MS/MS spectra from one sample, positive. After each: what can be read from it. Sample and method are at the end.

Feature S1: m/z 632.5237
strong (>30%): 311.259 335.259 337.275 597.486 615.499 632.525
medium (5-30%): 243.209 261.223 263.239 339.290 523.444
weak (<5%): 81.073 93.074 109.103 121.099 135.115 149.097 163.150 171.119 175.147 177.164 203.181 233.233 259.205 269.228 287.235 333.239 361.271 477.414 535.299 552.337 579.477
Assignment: Likely formula C39H66O5 ([M+NH4]+, ion C39H70NO5+). Retention 7.0 min.
Annotated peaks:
175.147 C13H19+
259.205 C18H27O+
261.223 C18H29O+
311.259 C19H35O3+
335.259 C21H35O3+
337.275 C21H37O3+
339.290 C21H39O3+
597.486 C39H65O4+
615.499 C39H67O5+
632.525 precursor

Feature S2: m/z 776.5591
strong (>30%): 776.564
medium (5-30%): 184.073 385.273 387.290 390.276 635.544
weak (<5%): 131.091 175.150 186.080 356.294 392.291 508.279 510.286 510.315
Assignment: The ion is C45H79NO7P+. Retention 7.0 min.
Annotated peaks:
184.073 C5H15NO4P+
387.290 C25H39O3+
390.276 C20H41NO4P+
392.291 C20H43NO4P+
635.544 C43H71O3+
776.564 precursor

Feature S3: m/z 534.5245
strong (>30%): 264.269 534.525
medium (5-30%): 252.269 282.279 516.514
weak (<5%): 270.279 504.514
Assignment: The ion is C35H68NO2+. Retention 7.1 min.
Annotated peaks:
252.269 C17H34N+
264.269 C18H34N+
282.279 C18H36NO+
516.514 C35H66NO+
534.525 precursor

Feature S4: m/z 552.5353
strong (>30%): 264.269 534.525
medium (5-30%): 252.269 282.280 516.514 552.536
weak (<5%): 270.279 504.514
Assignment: Fragments are those of a ceramide. Mass fits Cer 18:1;O2/17:0, C35H69NO3, as [M+H]+. Retention 7.1 min.
Annotated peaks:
252.269 C17H34N+
264.269 C18H34N+
282.280 C18H36NO+
504.514 C34H66NO+
516.514 C35H66NO+
534.525 C35H68NO2+
552.536 precursor

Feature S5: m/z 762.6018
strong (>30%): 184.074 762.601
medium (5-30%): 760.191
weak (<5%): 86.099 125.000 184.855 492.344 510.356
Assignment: Lipid: PC 34:0 (C42H84NO8P, [M+H]+). Retention 7.1 min.
Annotated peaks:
125.000 C2H6O4P+
184.074 C5H15NO4P+
510.356 C25H53NO7P+
762.601 precursor

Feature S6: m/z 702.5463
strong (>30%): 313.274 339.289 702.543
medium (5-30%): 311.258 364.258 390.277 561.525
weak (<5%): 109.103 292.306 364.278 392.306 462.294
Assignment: Likely formula C39H76NO7P ([M+H]+, ion C39H77NO7P+). Likely class: Glycerophospholipids. Retention 7.1 min.
Annotated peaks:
311.258 C19H35O3+
313.274 C19H37O3+
339.289 C21H39O3+
390.277 C20H41NO4P+
561.525 C37H69O3+
702.543 precursor

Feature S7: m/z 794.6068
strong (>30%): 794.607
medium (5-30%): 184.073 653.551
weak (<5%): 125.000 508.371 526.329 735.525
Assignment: Lipid: PC O-38:5 (C46H84NO7P, [M+H]+). Retention 7.1 min.
Annotated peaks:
184.073 C5H15NO4P+
794.607 precursor

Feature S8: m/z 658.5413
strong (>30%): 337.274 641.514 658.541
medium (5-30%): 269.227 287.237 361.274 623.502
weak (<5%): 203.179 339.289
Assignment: diacylglycerol; DG 18:2_20:4; C41H68O5; [M+NH4]+. Retention 7.2 min.
Annotated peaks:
203.179 C15H23+
269.227 C20H29+
287.237 C20H31O+
337.274 C21H37O3+
361.274 C23H37O3+
623.502 C41H67O4+
641.514 C41H69O5+
658.541 precursor

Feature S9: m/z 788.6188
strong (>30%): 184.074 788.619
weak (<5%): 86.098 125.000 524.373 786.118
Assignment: [M+H]+ of PC 36:1, C44H86NO8P (rule-based lipid annotation). Only the total of carbons and double bonds is known. Retention 7.2 min.
Annotated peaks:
125.000 C2H6O4P+
184.074 C5H15NO4P+
788.619 precursor

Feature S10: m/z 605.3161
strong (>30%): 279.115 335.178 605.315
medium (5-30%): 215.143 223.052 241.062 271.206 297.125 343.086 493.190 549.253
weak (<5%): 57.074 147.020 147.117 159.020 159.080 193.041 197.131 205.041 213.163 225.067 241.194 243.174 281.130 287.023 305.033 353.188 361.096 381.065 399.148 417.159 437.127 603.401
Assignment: C33H50O6P2, [M+H]+: Bis (2,4-di-tert-butylphenyl) pentaerythritol diphosphite or an isomer (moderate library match). CC(C)(C)c1ccc(OP2OCC3(CO2)COP(Oc2ccc(C(C)(C)C)cc2C(C)(C)C)OC3)c(C(C)(C)C)c1. Retention 7.2 min.
Annotated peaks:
159.080 C11H11O+
213.163 C16H21+
215.143 C15H19O+
223.052 C11H12O3P+
243.174 C17H23O+
271.206 C19H27O+
279.115 C15H20O3P+
335.178 C19H28O3P+
605.315 precursor

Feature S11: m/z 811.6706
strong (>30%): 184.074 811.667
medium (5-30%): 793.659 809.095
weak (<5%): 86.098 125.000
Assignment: Lipid: SM 42:3;O2 (C47H91N2O6P, [M+H]+). Retention 7.3 min.
Annotated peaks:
125.000 C2H6O4P+
184.074 C5H15NO4P+
793.659 C47H90N2O5P+
811.667 precursor

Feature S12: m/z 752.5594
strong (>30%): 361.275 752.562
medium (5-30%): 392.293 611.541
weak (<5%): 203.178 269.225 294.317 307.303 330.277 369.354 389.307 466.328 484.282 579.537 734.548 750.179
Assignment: [M+H]+ of PE O-38:5, C43H78NO7P. Retention 7.3 min.
Annotated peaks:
294.317 C20H40N+
361.275 C23H37O3+
484.282 C25H43NO6P+
611.541 C41H71O3+
734.548 C43H77NO6P+
752.562 precursor

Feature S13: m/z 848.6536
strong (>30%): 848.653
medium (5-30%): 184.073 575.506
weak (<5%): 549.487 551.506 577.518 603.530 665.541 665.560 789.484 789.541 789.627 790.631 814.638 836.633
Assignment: Level 3: PC O-42:6 | C50H90NO7P | [M+H]+. Retention 7.4 min.
Annotated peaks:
184.073 C5H15NO4P+
549.487 C35H65O4+
551.506 C35H67O4+
575.506 C37H67O4+
577.518 C37H69O4+
848.653 precursor

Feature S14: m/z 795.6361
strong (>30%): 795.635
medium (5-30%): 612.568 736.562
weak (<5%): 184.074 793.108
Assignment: Likely formula C44H89N2O6P ([M+Na]+, ion C44H89N2NaO6P+). Likely class: Sphingolipids. Retention 7.4 min.
Annotated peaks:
736.562 C41H80NNaO6P+
795.635 precursor

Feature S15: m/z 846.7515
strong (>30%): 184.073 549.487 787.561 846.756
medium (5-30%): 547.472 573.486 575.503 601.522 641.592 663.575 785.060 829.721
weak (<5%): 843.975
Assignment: [M+NH4]+ of TG 50:3, C53H96O6 (rule-based lipid annotation). Retention 7.6 min.
Annotated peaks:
547.472 C35H63O4+
549.487 C35H65O4+
573.486 C37H65O4+
575.503 C37H67O4+
601.522 C39H69O4+
846.756 precursor

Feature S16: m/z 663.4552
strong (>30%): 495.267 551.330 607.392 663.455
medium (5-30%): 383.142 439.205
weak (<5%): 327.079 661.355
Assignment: Neutral formula C42H63O4P ([M+H]+); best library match Tris(2,4-di-tert-butylphenyl)phosphate, SMILES CC(C)(C)c1ccc(OP(=O)(Oc2ccc(C(C)(C)C)cc2C(C)(C)C)Oc2ccc(C(C)(C)C)cc2C(C)(C)C)c(C(C)(C)C)c1. Retention 7.6 min.
Annotated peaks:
383.142 C22H24O4P+
439.205 C26H32O4P+
495.267 C30H40O4P+
551.330 C34H48O4P+
607.392 C38H56O4P+
663.455 precursor

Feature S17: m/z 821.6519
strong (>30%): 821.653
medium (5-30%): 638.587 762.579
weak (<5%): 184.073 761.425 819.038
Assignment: Likely formula C46H91N2O6P ([M+Na]+, ion C46H91N2NaO6P+). Retention 7.6 min.
Annotated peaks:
762.579 C43H82NNaO6P+
821.653 precursor

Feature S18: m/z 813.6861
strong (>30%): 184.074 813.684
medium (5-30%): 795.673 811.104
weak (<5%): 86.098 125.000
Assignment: [M+H]+ of SM 42:2;O2, C47H93N2O6P (rule-based lipid annotation). Retention 7.7 min.
Annotated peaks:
125.000 C2H6O4P+
184.074 C5H15NO4P+
795.673 C47H92N2O5P+
813.684 precursor

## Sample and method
Organism listed for the study: Homo sapiens/Rattus norvegicus
This injection: method: QTOF positive mode
Dataset: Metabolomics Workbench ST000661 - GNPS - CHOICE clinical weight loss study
